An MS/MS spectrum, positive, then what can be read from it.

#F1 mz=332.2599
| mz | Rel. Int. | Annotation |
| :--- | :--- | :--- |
| 81.117 | 70 |  |
| 111.136 | 185 |  |
| 136.172 | 154 |  |
| 179.205 | 176 |  |
| 184.139 | 22 |  |
| 197.156 | 999 | C12H21O2+ |
| 233.207 | 69 |  |
| 247.048 | 40 |  |
| 269.310 | 33 |  |
| 270.316 | 55 |  |
| 271.310 | 47 |  |
| 274.228 | 31 |  |
| 284.139 | 36 |  |
| 287.248 | 26 |  |
| 297.212 | 36 |  |
| 300.280 | 48 |  |
| 304.357 | 25 |  |
| 313.370 | 34 |  |
| 314.233 | 81 |  |
| 315.359 | 62 |  |
Composition C21H34NO2+; not identified further. Eluted at 3.0 min.
Chance of each structure for C21H30O2 [M+NH4]+: delta9-Tetrahydrocannabinol, CCCCCc1cc(O)c2c(c1)OC(C)(C)C1CCC(C)=CC21, p=0.07 | progesterone, CC(=O)C1CCC2C3CCC4=CC(=O)CCC4(C)C3CCC12C, p=0.03 | none of these, p=0.90

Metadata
Organism or sample type: Homo sapiens
Mass spectrometer: LTQ Orbitrap Velos
Study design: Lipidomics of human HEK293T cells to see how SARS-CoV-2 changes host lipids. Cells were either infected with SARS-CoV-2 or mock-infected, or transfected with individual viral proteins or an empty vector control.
Time: 48 h
Strain: HEK293T
Material: cells
Data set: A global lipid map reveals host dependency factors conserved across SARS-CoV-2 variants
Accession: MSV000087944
